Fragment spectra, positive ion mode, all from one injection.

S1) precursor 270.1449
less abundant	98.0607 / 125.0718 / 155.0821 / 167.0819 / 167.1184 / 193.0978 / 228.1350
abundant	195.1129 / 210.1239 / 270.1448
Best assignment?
The ion is best explained as C12H20N3O4+. RT = 2.9 min.
Peak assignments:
m/z 98.0607 C5H8NO+
m/z 125.0718 C6H9N2O+
m/z 155.0821 C7H11N2O2+
m/z 167.0819 C8H11N2O2+
m/z 167.1184 C9H15N2O+
m/z 193.0978 C10H13N2O2+ loss of C2H7NO2
m/z 195.1129 C10H15N2O2+ loss of C2H5NO2
m/z 210.1239 C10H16N3O2+ loss of C2H4O2
m/z 228.1350 C10H18N3O3+ loss of C2H2O
m/z 270.1448 C12H20N3O4+ precursor

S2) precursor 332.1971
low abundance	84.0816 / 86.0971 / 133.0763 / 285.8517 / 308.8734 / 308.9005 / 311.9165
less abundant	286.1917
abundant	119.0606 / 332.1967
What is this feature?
Ion formula C18H26N3O3+; adduct and structure open. RT = 4.6 min.
Peak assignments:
m/z 84.0816 C5H10N+
m/z 86.0971 C5H12N+
m/z 119.0606 C7H7N2+
m/z 286.1917 C17H24N3O+ loss of CH2O2
m/z 332.1967 C18H26N3O3+ precursor

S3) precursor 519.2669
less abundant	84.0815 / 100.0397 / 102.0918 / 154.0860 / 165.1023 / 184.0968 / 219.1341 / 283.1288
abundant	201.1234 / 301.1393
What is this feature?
Ion C22H39N4O10+, likely [M+H]+ of C22H38N4O10; structure open. Class: Fatty Acyls. RT = 4.8 min.
Possible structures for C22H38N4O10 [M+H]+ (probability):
O=C(O)CCC(=O)NCCCCCN(O)C(=O)CCC(=O)NCCCCCN(O)C(=O)CCC(=O)O (in silico): 0.22
none of these: 0.78
Peak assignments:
m/z 84.0815 C5H10N+
m/z 100.0397 C4H6NO2+
m/z 102.0918 C5H12NO+
m/z 154.0860 C8H12NO2+
m/z 165.1023 C9H13N2O+
m/z 184.0968 C9H14NO3+
m/z 201.1234 C9H17N2O3+
m/z 219.1341 C9H19N2O4+
m/z 283.1288 C13H19N2O5+
m/z 301.1393 C13H21N2O6+

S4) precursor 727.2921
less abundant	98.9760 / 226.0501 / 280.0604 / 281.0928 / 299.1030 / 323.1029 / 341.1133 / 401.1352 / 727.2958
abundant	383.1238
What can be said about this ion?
The ion is best explained as C25H53N4O16P2+. RT = 2.9 min

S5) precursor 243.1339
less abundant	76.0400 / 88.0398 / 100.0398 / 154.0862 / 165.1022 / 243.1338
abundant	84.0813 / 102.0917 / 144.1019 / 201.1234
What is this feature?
Ion formula C11H19N2O4+; adduct and structure open. RT = 4.2 min.
Peak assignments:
m/z 76.0400 C2H6NO2+
m/z 84.0813 C5H10N+
m/z 88.0398 C3H6NO2+
m/z 100.0398 C4H6NO2+
m/z 102.0917 C5H12NO+
m/z 144.1019 C7H14NO2+ loss of C4H5NO2
m/z 154.0862 C8H12NO2+ loss of C3H7NO2
m/z 165.1022 C9H13N2O+ loss of C2H6O3
m/z 201.1234 C9H17N2O3+ loss of C2H2O
m/z 243.1338 C11H19N2O4+ precursor

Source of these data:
Instrument: Q Exactive
Ph: 2
Run type: standard
Treatment: no iron added
Material: siderophore standard mixture
Study: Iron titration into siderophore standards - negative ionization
